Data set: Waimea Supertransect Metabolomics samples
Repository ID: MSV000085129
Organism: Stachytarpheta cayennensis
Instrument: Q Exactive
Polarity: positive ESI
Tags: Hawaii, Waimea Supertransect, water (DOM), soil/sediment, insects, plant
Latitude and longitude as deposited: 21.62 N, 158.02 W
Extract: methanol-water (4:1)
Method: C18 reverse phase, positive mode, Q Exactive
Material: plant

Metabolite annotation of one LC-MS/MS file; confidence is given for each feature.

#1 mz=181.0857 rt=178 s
163.0751|100 C10H11O2+ (H2O lost)
119.0856|20 C9H11+ (CH2O3 lost)
135.0803|13 C9H11O+ (CH2O2 lost)
91.0546|13 C7H7+ (C3H6O3 lost)
107.0857|8 C8H11+ (C2H2O3 lost)
105.0701|7 C8H9+ (C2H4O3 lost)
117.0699|5 C9H9+ (CH2O2 + H2O lost)
79.0547|5 C6H7+
93.0702|3
121.0649|3
149.0595|2
93.0338|2
Interpretation: Composition C10H13O3+; not identified further.

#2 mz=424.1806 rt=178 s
209.0805|100 C11H13O4+
177.0544|24 C10H9O3+
195.0649|18 C10H11O4+
149.0595|8 C9H9O2+
191.0700|3
Interpretation: Likely formula C17H26O11 ([M+NH4]+, ion C17H30NO11+).
Structure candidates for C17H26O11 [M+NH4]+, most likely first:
29% Ipolamiide, COC(=O)C1=COC(OC2OC(CO)C(O)C(O)C2O)C2C(C)(O)CCC12O
6% 5,9-epi-penstemoside, COC(=O)C1=COC(OC2OC(CO)C(O)C(O)C2O)C2C(C)CC(O)C12O
6% Shanzhiside methyl ester, COC(=O)C1=COC(OC2OC(CO)C(O)C(O)C2O)C2C1C(O)CC2(C)O
59% none of these

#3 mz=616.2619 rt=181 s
167.0702|100 C9H11O3+
205.0858|51 C12H13O3+
217.0858|45 C13H13O3+
383.1487|42
231.1013|33 C14H15O3+
173.0596|29 C11H9O2+
385.1642|22
330.1093|15 C18H18O6+•
247.0962|14 C14H15O4+
265.1068|13 C14H17O5+
401.1590|12
181.0859|9 C10H13O3+
187.0750|9 C12H11O2+
107.0494|9 C7H7O+
Interpretation: Likely formula C28H38O14 ([M+NH4]+, ion C28H42NO14+).

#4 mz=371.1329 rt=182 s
177.0545|100 C10H9O3+
191.0701|56 C11H11O3+
149.0596|49 C9H9O2+
195.0650|31 C10H11O4+
209.0806|14 C11H13O4+
159.0439|11 C10H7O2+
93.0703|6
121.0649|5 C8H9O+
133.0648|5 C9H9O+
191.1427|3
209.1536|3
85.0289|3
95.0495|2
339.1073|2 C16H19O8+ (CH4O lost)
Interpretation: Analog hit: Dehydrologanin | COC(=O)C1=COC(OC2OC(CO)C(O)C(O)C2O)C2C(C)C(=O)CC12 | [M+H]+ | delta -18.0106 | -H2O. Ion formula C17H23O9+. The link is tentative.

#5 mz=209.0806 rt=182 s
177.0545|100 C10H9O3+ (CH4O lost)
149.0596|67 C9H9O2+ (C2H4O2 lost)
195.0651|57 C10H11O4+ (CH2 lost)
209.0807|29 precursor
121.0649|20 C8H9O+ (C3H4O3 lost)
131.0492|19 C9H7O+ (C2H6O3 lost)
135.0440|18 C8H7O2+ (C3H6O2 lost)
159.0439|10 C10H7O2+ (CH6O2 lost)
191.0701|8 C11H11O3+ (H2O lost)
134.0362|6
133.0648|5 C9H9O+ (C2H4O3 lost)
107.0494|5 C7H7O+
105.0702|3
148.0517|3
Interpretation: Composition C11H13O4+; not identified further.

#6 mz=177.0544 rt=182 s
149.0597|100 C9H9O2+ (CO lost)
177.0545|59 precursor
121.0649|31 C8H9O+ (C2O2 lost)
93.0703|30 C7H9+ (C3O3 lost)
131.0491|16 C9H7O+ (CH2O2 lost)
91.0547|10 C7H7+ (C3H2O3 lost)
128.9508|9
135.0440|7 C8H7O2+ (C2H2O lost)
159.0438|6 C10H7O2+ (H2O lost)
105.0702|5 C8H9+ (C2O3 lost)
95.0496|5 C6H7O+ (C4H2O2 lost)
103.0546|4 C8H7+ (C2H2O3 lost)
135.9454|4
134.0362|4
Interpretation: Composition C10H9O3+; not identified further. Class: Benzofurans.

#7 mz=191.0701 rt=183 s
159.0439|100 C10H7O2+ (CH4O lost)
191.0701|87 precursor
131.0491|18 C9H7O+ (C2H4O2 lost)
133.1012|16
173.1324|8
119.0857|8 C9H11+ (C2O3 lost)
107.0858|6 C8H11+ (C3O3 lost)
103.0545|6 C8H7+ (C3H4O3 lost)
131.0855|4
95.0496|4 C6H7O+ (C5H4O2 lost)
135.0804|3
79.0548|3
91.0547|3
132.0570|3
Interpretation: Composition C11H11O3+; not identified further.

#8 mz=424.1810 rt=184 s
209.0806|100 C11H13O4+
177.0544|24 C10H9O3+
195.0650|22 C10H11O4+
149.0596|8 C9H9O2+
191.0702|3
227.0910|3
135.0440|2
Interpretation: Likely formula C17H26O11 ([M+NH4]+, ion C17H30NO11+).
Structure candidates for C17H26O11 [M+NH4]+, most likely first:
29% Ipolamiide, COC(=O)C1=COC(OC2OC(CO)C(O)C(O)C2O)C2C(C)(O)CCC12O
6% 5,9-epi-penstemoside, COC(=O)C1=COC(OC2OC(CO)C(O)C(O)C2O)C2C(C)CC(O)C12O
6% Shanzhiside methyl ester, COC(=O)C1=COC(OC2OC(CO)C(O)C(O)C2O)C2C1C(O)CC2(C)O
59% none of these

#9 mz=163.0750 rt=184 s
163.0753|100 precursor
91.0547|89 C7H7+ (C3H4O2 lost)
119.0858|73 C9H11+ (CO2 lost)
107.0859|48 C8H11+ (C2O2 lost)
117.0701|46 C9H9+ (CH2O2 lost)
105.0702|42 C8H9+ (C2H2O2 lost)
135.0805|42 C9H11O+ (CO lost)
79.0548|34 C6H7+ (C4H4O2 lost)
93.0703|19 C7H9+ (C3H2O2 lost)
93.0339|9 C6H5O+ (C4H6O lost)
115.0545|7 C9H7+ (CH4O2 lost)
103.0546|7 C8H7+ (C2H4O2 lost)
121.1015|6
139.9822|6
Interpretation: Composition C10H11O2+; not identified further. May be an in-source fragment.

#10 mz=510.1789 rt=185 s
209.0807|100 C11H13O4+
127.0391|22 C6H7O3+
177.0545|20 C10H9O3+
195.0651|16 C10H11O4+
145.0494|9 C6H9O4+
149.0597|6 C9H9O2+
85.0289|4 C4H5O2+
97.0289|4
249.0605|3
191.0701|3
231.0497|3
Interpretation: Likely formula C20H28O14 ([M+NH4]+, ion C20H32NO14+).
Structure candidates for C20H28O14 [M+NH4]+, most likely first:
13% COC(=O)C1=COC(OC2OC(COC(=O)CC(=O)O)C(O)C(O)C2O)C2C1C(O)CC2(C)O (in silico)
87% none of these

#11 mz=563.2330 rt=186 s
207.1378|100 C13H19O2+
95.0859|63 C7H11+
149.0960|52 C10H13O+
189.1272|34 C13H17O+
123.0806|31 C8H11O+
161.1323|24 C12H17+
135.1168|21 C10H15+
113.0599|15 C6H9O2+
119.0857|15 C9H11+
163.1115|12 C11H15O+
165.1273|12 C11H17O+
85.0653|12 C5H9O+
85.0289|12 C4H5O2+
141.0181|11 C6H5O4+
Interpretation: Composition C25H39O14+; not identified further.

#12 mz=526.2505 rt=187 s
135.1168|100 C10H15+
107.0858|93 C8H11+
93.0703|64 C7H9+
85.0289|25 C4H5O2+
141.0182|22 C6H5O4+
153.1273|17 C10H17O+
145.0495|15 C6H9O4+
95.0859|11 C7H11+
127.0391|11 C6H7O3+
97.0288|9 C5H5O2+
121.1013|8 C9H13+
91.0547|7 C7H7+
79.0548|7 C6H7+
81.0705|5 C6H9+
Interpretation: Likely formula C22H36O13 ([M+NH4]+, ion C22H40NO13+).

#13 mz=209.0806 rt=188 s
177.0544|100 C10H9O3+ (CH4O lost)
149.0596|69 C9H9O2+ (C2H4O2 lost)
195.0650|55 C10H11O4+ (CH2 lost)
209.0806|30 precursor
121.0649|20 C8H9O+ (C3H4O3 lost)
131.0491|19 C9H7O+ (C2H6O3 lost)
135.0440|19 C8H7O2+ (C3H6O2 lost)
159.0439|10 C10H7O2+ (CH6O2 lost)
191.0701|9 C11H11O3+ (H2O lost)
134.0362|6
107.0494|4 C7H7O+
133.0647|4 C9H9O+ (C2H4O3 lost)
93.0703|3
148.0517|3
Interpretation: Composition C11H13O4+; not identified further. May be an in-source fragment.

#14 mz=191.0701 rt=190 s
159.0439|100 C10H7O2+ (CH4O lost)
191.0701|87 precursor
131.0491|18 C9H7O+ (C2H4O2 lost)
133.1011|9
119.0857|8 C9H11+ (C2O3 lost)
103.0546|5 C8H7+ (C3H4O3 lost)
173.1323|5
95.0496|5 C6H7O+ (C5H4O2 lost)
79.0548|4
135.0804|3
91.0546|3
132.0569|3
149.0597|3
131.0854|2
Interpretation: Composition C11H11O3+; not identified further. May be an in-source fragment.

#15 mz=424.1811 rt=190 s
209.0806|100 C11H13O4+
177.0544|23 C10H9O3+
195.0650|18 C10H11O4+
149.0596|8 C9H9O2+
191.0702|2
135.0440|2
Interpretation: Likely formula C17H26O11 ([M+NH4]+, ion C17H30NO11+).
Structure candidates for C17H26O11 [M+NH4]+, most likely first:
29% Ipolamiide, COC(=O)C1=COC(OC2OC(CO)C(O)C(O)C2O)C2C(C)(O)CCC12O
6% 5,9-epi-penstemoside, COC(=O)C1=COC(OC2OC(CO)C(O)C(O)C2O)C2C(C)CC(O)C12O
6% Shanzhiside methyl ester, COC(=O)C1=COC(OC2OC(CO)C(O)C(O)C2O)C2C1C(O)CC2(C)O
59% none of these

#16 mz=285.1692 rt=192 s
81.0340|100 C5H5O+
193.1221|96 C12H17O2+ (C3H8O3 lost)
285.1695|46 precursor
83.0861|42 C6H11+
211.1326|38 C12H19O3+ (C3H6O2 lost)
175.1116|37 C12H15O+
95.0496|37 C6H7O+
157.1012|27 C12H13+
267.1583|27
91.0546|24 C7H7+
147.1166|22 C11H15+
119.0857|19 C9H11+
111.0807|18 C7H11O+
81.0704|16 C6H9+
Interpretation: Composition C15H25O5+; not identified further.

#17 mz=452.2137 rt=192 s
209.0807|100 C11H13O4+
195.0649|19 C10H11O4+
177.0545|18 C10H9O3+
411.1262|15
133.1012|7 C10H13+
151.1116|6 C10H15O+
93.0703|6 C7H9+
411.1922|6
149.0598|5 C9H9O2+
81.0704|5 C6H9+
237.1851|5 C15H25O2+
169.1221|5 C10H17O2+
123.1171|4 C9H15+
227.0916|4 C11H15O5+
Interpretation: Likely formula C19H30O11 ([M+NH4]+, ion C19H34NO11+).

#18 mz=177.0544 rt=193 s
149.0596|100 C9H9O2+ (CO lost)
177.0545|43 precursor
121.0649|37 C8H9O+ (C2O2 lost)
93.0703|36 C7H9+ (C3O3 lost)
91.0547|13 C7H7+ (C3H2O3 lost)
95.0495|6 C6H7O+ (C4H2O2 lost)
131.0491|6 C9H7O+ (CH2O2 lost)
128.9508|6
105.0702|5 C8H9+ (C2O3 lost)
103.0545|4
159.0439|3
135.9453|2
135.0440|2
Interpretation: Composition C10H9O3+; not identified further. Class: Benzofurans.

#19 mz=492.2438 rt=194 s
209.1535|100 C13H21O2+
191.1430|44 C13H19O+
173.1324|37 C13H17+
133.1012|36 C10H13+
227.1639|33 C13H23O3+
167.1430|24 C11H19O+
151.1117|22 C10H15O+
109.1014|20 C8H13+
121.1013|17 C9H13+
153.0910|17 C9H13O2+
175.1480|17 C13H19+
147.1169|16 C11H15+
127.0391|16 C6H7O3+
95.0495|15 C6H7O+
Interpretation: Likely formula C22H34O11 ([M+NH4]+, ion C22H38NO11+).

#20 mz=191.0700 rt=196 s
159.0439|100 C10H7O2+ (CH4O lost)
191.0701|86 precursor
131.0491|18 C9H7O+ (C2H4O2 lost)
119.0856|7 C9H11+ (C2O3 lost)
103.0545|6 C8H7+ (C3H4O3 lost)
95.0495|4 C6H7O+ (C5H4O2 lost)
132.0569|3
135.0804|3 C9H11O+ (C2O2 lost)
91.0547|3 C7H7+
79.0548|3 C6H7+
133.1012|3
149.0596|3 C9H9O2+ (C2H2O lost)
163.0753|2 C10H11O2+ (CO lost)
Interpretation: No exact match. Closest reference: Sinapyl alcohol, COc1cc(C=CCO)cc(OC)c1O ([M+H-H2O]+ 193.0859), shifted by -2.0157 (-H2). That gives C11H11O3+. The formula is firmer than the structure.

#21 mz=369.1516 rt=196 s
207.0991|100 C10H16NaO3+
369.1517|64 precursor
185.0420|13 C6H10NaO5+
201.0370|4
203.0528|2
Interpretation: Likely formula C16H26O8 ([M+Na]+, ion C16H26NaO8+).

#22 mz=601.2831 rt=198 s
601.2827|100 precursor
423.2348|43 C21H36NaO7+
285.0941|18 C11H18NaO7+
421.2191|13 C21H34NaO7+
439.2294|4 C21H36NaO8+
203.0520|3
249.1116|2 C14H17O4+
250.1157|2
271.1151|2 C11H20NaO6+
201.0366|2
261.1815|1
185.0411|1
Interpretation: Likely formula C27H46O13 ([M+Na]+, ion C27H46NaO13+).
Structure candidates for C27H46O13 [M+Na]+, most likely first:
14% CC(=CCOC1OC(CO)C(O)C(O)C1O)CCC=C(C)C(O)CC=C(C)COC1OC(CO)C(O)C(O)C1O (in silico)
86% none of these

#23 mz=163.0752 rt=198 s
163.0752|100 precursor
135.0804|89 C9H11O+ (CO lost)
107.0858|63 C8H11+ (C2O2 lost)
79.0548|29 C6H7+ (C4H4O2 lost)
91.0547|26 C7H7+ (C3H4O2 lost)
117.0700|24 C9H9+ (CH2O2 lost)
131.0492|23 C9H7O+ (CH4O lost)
105.0702|20 C8H9+ (C2H2O2 lost)
135.0441|16 C8H7O2+ (C2H4 lost)
103.0546|15 C8H7+ (C2H4O2 lost)
145.0283|11
119.0856|11 C9H11+ (CO2 lost)
93.0703|11 C7H9+ (C3H2O2 lost)
83.0133|10 C4H3O2+ (C6H8 lost)
Interpretation: Composition C10H11O2+; not identified further.

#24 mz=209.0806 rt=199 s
149.0594|100 C9H9O2+ (C2H4O2 lost)
177.0542|84 C10H9O3+ (CH4O lost)
191.0698|26 C11H11O3+ (H2O lost)
93.0702|16 C7H9+
121.0648|14 C8H9O+ (C3H4O3 lost)
159.0437|11 C10H7O2+ (CH6O2 lost)
91.0545|5 C7H7+
195.0648|4 C10H11O4+ (CH2 lost)
131.0490|4
209.0804|3 precursor
Interpretation: Composition C11H13O4+; not identified further. May be an in-source fragment.

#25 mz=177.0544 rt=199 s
149.0595|100 C9H9O2+ (CO lost)
93.0703|34 C7H9+ (C3O3 lost)
177.0544|29 precursor
121.0649|20 C8H9O+ (C2O2 lost)
91.0546|10 C7H7+ (C3H2O3 lost)
95.0495|4
103.0545|2
77.0391|2
Interpretation: Composition C10H9O3+; not identified further. Class: Benzofurans.

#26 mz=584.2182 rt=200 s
211.0963|100 C11H15O4+
165.0909|39 C10H13O2+
193.0858|20 C11H13O3+
105.0701|15 C8H9+
125.0597|9 C7H9O2+
133.0647|7 C9H9O+
131.0491|6 C9H7O+
151.0752|5 C9H11O2+
197.0808|5 C10H13O4+
179.0701|4
107.0493|3
163.0752|3
Interpretation: Likely formula C23H34O16 ([M+NH4]+, ion C23H38NO16+).

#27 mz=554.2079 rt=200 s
181.0857|100 C10H13O3+
199.0963|56 C10H15O4+
163.0750|46 C10H11O2+
145.0494|23 C6H9O4+
141.0181|23 C6H5O4+
85.0288|21 C4H5O2+
135.0803|15 C9H11O+
137.0959|13 C9H13O+
127.0389|12 C6H7O3+
233.0801|9
179.0700|9 C10H11O3+
97.0287|8 C5H5O2+
325.1277|8 C16H21O7+
93.0703|8 C7H9+
Interpretation: Best ion formula, uncertain: C22H36NO15+. Another ion of the same compound would help confirm this.

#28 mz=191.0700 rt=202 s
159.0439|100 C10H7O2+ (CH4O lost)
191.0701|85 precursor
131.0491|22 C9H7O+ (C2H4O2 lost)
119.0856|7 C9H11+ (C2O3 lost)
103.0545|6 C8H7+ (C3H4O3 lost)
135.0804|3 C9H11O+ (C2O2 lost)
163.0753|3 C10H11O2+ (CO lost)
132.0569|3
91.0547|3 C7H7+
95.0495|2 C6H7O+ (C5H4O2 lost)
79.0548|2 C6H7+
77.0390|2 C6H5+
Interpretation: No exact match. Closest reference: Sinapyl alcohol, COc1cc(C=CCO)cc(OC)c1O ([M+H-H2O]+ 193.0859), shifted by -2.0157 (-H2). That gives C11H11O3+. The link is tentative. May be an in-source fragment of 24.

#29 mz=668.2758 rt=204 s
191.1429|100 C13H19O+
133.1011|79 C10H13+
173.1325|48 C13H17+
127.0390|37 C6H7O3+
85.0290|30 C4H5O2+
107.0859|27 C8H11+
105.0185|21 C3H5O4+
159.0285|20 C6H7O5+
231.0499|17 C9H11O7+
109.0287|16 C6H5O2+
145.0494|16 C6H9O4+
209.1536|15 C13H21O2+
97.0288|10 C5H5O2+
149.1326|8 C11H17+
Interpretation: Likely formula C28H42O17 ([M+NH4]+, ion C28H46NO17+).

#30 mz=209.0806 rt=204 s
149.0595|100 C9H9O2+ (C2H4O2 lost)
177.0544|97 C10H9O3+ (CH4O lost)
191.0700|25 C11H11O3+ (H2O lost)
195.0650|21 C10H11O4+ (CH2 lost)
121.0649|17 C8H9O+ (C3H4O3 lost)
93.0703|13 C7H9+
159.0438|12 C10H7O2+ (CH6O2 lost)
209.0806|11 precursor
131.0491|9 C9H7O+ (C2H6O3 lost)
135.0440|6 C8H7O2+ (C3H6O2 lost)
91.0546|4 C7H7+
105.0701|2
133.0648|2
95.0495|2
Interpretation: Composition C11H13O4+; not identified further.
